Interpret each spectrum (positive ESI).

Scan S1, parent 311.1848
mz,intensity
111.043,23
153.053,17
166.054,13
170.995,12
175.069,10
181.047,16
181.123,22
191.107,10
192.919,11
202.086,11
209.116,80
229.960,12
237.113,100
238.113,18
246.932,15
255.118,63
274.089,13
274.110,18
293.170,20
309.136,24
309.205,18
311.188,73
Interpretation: Unassigned. RT = 421 s

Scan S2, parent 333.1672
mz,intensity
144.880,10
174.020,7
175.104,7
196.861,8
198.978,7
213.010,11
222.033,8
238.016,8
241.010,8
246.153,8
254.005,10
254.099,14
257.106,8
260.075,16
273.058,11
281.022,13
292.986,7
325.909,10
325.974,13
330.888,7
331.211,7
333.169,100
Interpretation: Unknown. RT = 421 s

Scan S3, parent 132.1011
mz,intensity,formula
78.998,9,
86.096,94,C5H12N+ (loss of CH2O2)
90.904,9,
92.895,8,
108.912,15,
112.023,5,
119.000,8,
119.030,17,
132.102,100,C6H14NO2+ precursor
Interpretation: Ion C6H14NO2+, likely [M+H]+ of C6H13NO2; structure open. Likely class: Carboxylic acids and derivatives. (p = 0.98). RT = 428 s.
Possible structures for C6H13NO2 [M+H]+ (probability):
0.18 Isoleucine, CCC(C)C(N)C(=O)O
0.04 Leucine, CC(C)CC(N)C(=O)O
0.78 not listed

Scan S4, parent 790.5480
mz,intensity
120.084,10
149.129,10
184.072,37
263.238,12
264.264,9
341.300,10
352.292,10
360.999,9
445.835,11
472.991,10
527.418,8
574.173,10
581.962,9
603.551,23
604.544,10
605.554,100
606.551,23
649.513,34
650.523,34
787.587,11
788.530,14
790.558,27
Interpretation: Not annotated. RT = 468 s

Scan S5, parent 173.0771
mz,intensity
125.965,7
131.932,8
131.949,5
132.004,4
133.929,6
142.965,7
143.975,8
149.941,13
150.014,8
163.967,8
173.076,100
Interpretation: No annotation. RT = 485 s

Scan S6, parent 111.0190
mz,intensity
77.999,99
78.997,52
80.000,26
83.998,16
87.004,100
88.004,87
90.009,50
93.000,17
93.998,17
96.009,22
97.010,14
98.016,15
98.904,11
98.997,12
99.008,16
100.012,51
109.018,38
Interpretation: Unassigned. RT = 486 s

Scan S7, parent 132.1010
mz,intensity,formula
79.996,13,
86.095,100,C5H12N+ (loss of CH2O2)
88.003,8,
93.001,7,
100.008,8,
101.012,11,
113.964,5,
115.963,8,
121.965,5,
124.965,7,
Interpretation: Ion C6H14NO2+, likely [M+H]+ of C6H13NO2; structure open. Likely class: Carboxylic acids and derivatives. (p = 0.96). RT = 498 s.
Possible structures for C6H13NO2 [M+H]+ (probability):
0.18 Isoleucine, CCC(C)C(N)C(=O)O
0.04 Leucine, CC(C)CC(N)C(=O)O
0.78 not listed

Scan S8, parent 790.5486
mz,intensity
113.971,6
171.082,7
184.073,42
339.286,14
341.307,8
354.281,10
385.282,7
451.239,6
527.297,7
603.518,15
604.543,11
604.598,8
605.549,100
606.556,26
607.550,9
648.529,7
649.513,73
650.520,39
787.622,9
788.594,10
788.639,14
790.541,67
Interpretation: No annotation. RT = 504 s

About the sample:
MS platform: maXis
Run type: blank
Project: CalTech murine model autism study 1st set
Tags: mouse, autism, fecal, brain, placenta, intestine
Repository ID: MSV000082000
